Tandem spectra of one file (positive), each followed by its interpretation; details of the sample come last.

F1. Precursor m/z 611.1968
611.203:2;
467.146:1;
466.140:3;
465.139:21 (C22H25O11+ (C6H10O4 lost));
463.122:3;
450.144:2;
449.144:7 (C22H25O10+ (C6H10O5 lost));
447.130:3;
432.137:1;
431.134:7 (C22H23O9+ (C6H12O6 lost));
413.124:7 (C22H21O8+ (C6H14O7 lost));
395.116:1 (C15H23O12+);
369.095:3 (C20H17O7+);
345.095:7 (C18H17O7+);
327.087:1;
305.095:2 (C23H13O+);
304.088:14;
303.085:100 (C16H15O6+);
301.070:4;
281.065:3;
263.052:2 (C13H11O6+);
195.027:3 (C9H7O5+);
179.029:1;
177.053:11 (C10H9O3+);
153.017:13 (C7H5O4+);
147.064:12 (C6H11O4+);
129.053:12;
85.027:11 (C4H5O2+)
Call: Level 2: Hesperidin | C28H34O15 | [M+H]+ | COc1ccc(C2CC(=O)c3c(O)cc(OC4OC(COC5OC(C)C(O)C(O)C5O)C(O)C(O)C4O)cc3O2)cc1O Ambiguous: Neohesperidin (COc1ccc(C2CC(=O)c3c(O)cc(OC4OC(CO)C(O)C(O)C4OC4OC(C)C(O)C(O)C4O)cc3O2)cc1O) fits too. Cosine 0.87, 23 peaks. Retention time: 165 s.

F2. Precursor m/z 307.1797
307.180:100 (C20H23N2O+ precursor);
162.133:4;
161.131:46 (C12H17+ (C8H6N2O lost));
148.059:1;
147.054:6 (C8H7N2O+ (C12H16 lost));
146.108:2;
131.083:1;
119.086:1 (C9H11+ (C11H12N2O lost));
115.049:1
Call: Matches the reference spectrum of Fenazaquin. Formula C20H22N2O, ion [M+H]+, structure CC(C)(C)c1ccc(CCOc2ncnc3ccccc23)cc1. (Organoheterocyclic compounds > Diazanaphthalenes). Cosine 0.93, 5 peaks. Retention time: 494 s.

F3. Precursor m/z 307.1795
307.179:100 (C20H23N2O+ precursor);
304.868:1;
163.141:1;
163.125:1;
162.134:3;
161.131:62 (C12H17+ (C8H6N2O lost));
155.927:1;
147.113:1;
147.054:14 (C8H7N2O+ (C12H16 lost));
146.108:4;
146.082:1;
133.099:1;
132.086:1;
131.087:3;
116.059:1;
105.068:3
Call: Putatively Fenazaquin (C20H22N2O, [M+H]+): CC(C)(C)c1ccc(CCOc2ncnc3ccccc23)cc1. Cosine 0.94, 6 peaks. Retention time: 496 s.

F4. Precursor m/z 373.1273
373.127:100 (C20H21O7+ precursor);
359.117:2;
358.097:13;
351.899:3;
344.085:15;
343.080:57 (C18H15O7+ (C2H6 lost));
342.072:3;
328.056:3;
315.074:3;
310.075:3;
308.987:3;
302.946:3;
300.056:2;
299.053:3 (C16H11O6+ (C4H10O lost));
297.069:2;
295.984:2;
285.041:4;
282.040:3;
272.049:4;
243.063:3 (C14H11O4+ (C6H10O3 lost));
226.951:3;
212.969:3;
211.008:2;
183.022:3;
172.055:4;
139.084:3;
135.043:3 (C8H7O2+);
127.039:3 (C6H7O3+)
Call: C20H21O7+; most likely C20H20O7 as [M+H]+. No structure assigned. Likely class: Flavonoids. Confidence 0.96. Retention time: 340 s.
Structure candidates for C20H20O7 [M+H]+, most likely first: Tangeritin, COc1ccc(-c2cc(=O)c3c(OC)c(OC)c(OC)c(OC)c3o2)cc1 (0.28); Auranetin, COc1ccc(-c2oc3c(OC)c(OC)c(OC)cc3c(=O)c2OC)cc1 (0.06); not listed (0.66)

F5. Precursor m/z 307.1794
307.179:100 (C20H23N2O+ precursor);
162.135:4;
161.131:52 (C12H17+ (C8H6N2O lost));
148.061:1;
147.054:9 (C8H7N2O+ (C12H16 lost));
146.106:3;
133.099:1;
131.085:1 (C10H11+ (C10H12N2O lost))
Call: [M+H]+ of Fenazaquin (C20H22N2O); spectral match. c1(C(C)(C)C)ccc(CCOc2ncnc3ccccc23)cc1. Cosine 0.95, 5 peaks. Retention time: 495 s.

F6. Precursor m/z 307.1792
307.182:100 (C20H23N2O+ precursor);
226.965:5;
206.026:9;
161.132:57 (C12H17+ (C8H6N2O lost));
147.048:18;
131.082:8;
116.061:18
Call: Ion formula C20H23N2O+; adduct and structure open. Confidence 1.00. Retention time: 497 s.

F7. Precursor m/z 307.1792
307.178:100 (C20H23N2O+ precursor);
305.245:1;
289.897:1;
287.899:1;
279.210:1;
272.058:1;
260.109:1;
162.133:4;
161.130:51;
160.993:1;
148.059:1;
147.054:8 (C8H7N2O+ (C12H16 lost));
146.107:4;
132.085:1;
131.086:2 (C10H11+ (C10H12N2O lost));
123.104:1;
115.065:1;
106.064:1;
105.069:1 (C8H9+)
Call: Fenazaquin, C20H22N2O, [M+H]+, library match (level 2). SMILES CC(C)(C)c1ccc(CCOc2ncnc3ccccc23)cc1. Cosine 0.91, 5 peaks. Retention time: 496 s.

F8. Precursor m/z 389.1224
389.120:100 (C20H21O8+ precursor);
387.058:3;
373.091:6 (C19H17O8+ (CH4 lost));
360.077:15;
359.077:33 (C18H15O8+ (C2H6 lost));
356.143:5;
356.085:3;
346.925:4;
342.067:5;
341.067:8 (C18H13O7+ (C2H8O lost));
341.023:3;
331.132:4;
331.083:8 (C17H15O7+ (C3H6O lost));
313.198:3;
290.928:3;
283.041:4;
261.122:3;
257.909:3;
248.102:3;
247.956:3;
231.070:4;
216.926:3;
199.029:5;
183.059:3;
149.023:3 (C8H5O3+);
148.044:4;
145.019:3;
80.947:3
Call: C20H21O8+; most likely C20H20O8 as [M+H]+. No structure assigned. Likely class: Flavonoids. Confidence 0.99. Retention time: 361 s.
Structure candidates for C20H20O8 [M+H]+, most likely first: 5-Demethylnobiletin, COc1ccc(-c2cc(=O)c3c(O)c(OC)c(OC)c(OC)c3o2)cc1OC (0.07); UNII-8YB4C23QVN, COc1ccc(-c2cc(=O)c3c(OC)c(OC)c(O)c(OC)c3o2)cc1OC (0.04); not listed (0.89)

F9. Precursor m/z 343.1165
343.116:100 (C19H19O6+ precursor);
329.098:1;
328.095:5;
327.088:2 (C18H15O6+ (CH4 lost));
314.075:2;
313.070:11 (C17H13O6+ (C2H6 lost));
311.082:1;
311.056:1;
310.081:2;
309.076:2 (C18H13O5+ (CH6O lost));
301.072:1;
300.089:1;
299.091:5 (C17H15O5+ (C2H4O lost));
298.077:1;
297.072:4;
286.077:1;
285.076:3 (C16H13O5+ (C3H6O lost));
284.067:1;
283.084:1;
282.089:3;
281.077:3;
270.054:1;
153.015:1
Call: Level 3: C19H18O6 | [M+H]+ | Scutellarein tetramethyl ether or isomer | COc1ccc(-c2cc(=O)c3c(OC)c(OC)c(OC)cc3o2)cc1 Alternative with the same formula: zapotin (COc1cccc(OC)c1-c1cc(=O)c2c(OC)c(OC)ccc2o1). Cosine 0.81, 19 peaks. Retention time: 317 s.

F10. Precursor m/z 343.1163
343.116:100 (C19H19O6+ precursor);
328.092:4;
328.061:1;
327.085:5 (C18H15O6+ (CH4 lost));
314.070:3;
313.070:15 (C17H13O6+ (C2H6 lost));
312.053:1;
311.090:1;
311.049:1;
310.085:3;
309.071:2;
300.093:1;
299.089:7 (C17H15O5+ (C2H4O lost));
298.061:1;
297.075:5 (C17H13O5+ (C2H6O lost));
285.075:3 (C16H13O5+ (C3H6O lost));
283.090:1;
283.058:1 (C16H11O5+ (C3H8O lost));
282.119:1;
282.081:4;
281.079:3 (C17H13O4+ (C2H6O2 lost));
271.065:1;
267.067:1;
240.089:1;
215.027:1;
210.064:1;
180.998:1;
150.026:1
Call: [M+H]+ of C19H18O6: Scutellarein tetramethyl ether, COc1ccc(-c2cc(=O)c3c(OC)c(OC)c(OC)cc3o2)cc1, or an isomer much like it. Likely class: Flavonoids. Confidence 0.96. Retention time: 318 s.
Structure candidates for C19H18O6 [M+H]+, most likely first: Scutellarein tetramethyl ether, COc1ccc(-c2cc(=O)c3c(OC)c(OC)c(OC)cc3o2)cc1 (0.39); 2-(4-hydroxy-3-methylphenyl)-5,6,7-trimethoxychromen-4-one, COc1cc2oc(-c3ccc(O)c(C)c3)cc(=O)c2c(OC)c1OC (0.03); not listed (0.58)

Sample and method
Organism: Citrus sinensis
Mass spectrometer: maXis 4G
Extract: ethanol
Material: leaf
Strain: Valencia orange
Study: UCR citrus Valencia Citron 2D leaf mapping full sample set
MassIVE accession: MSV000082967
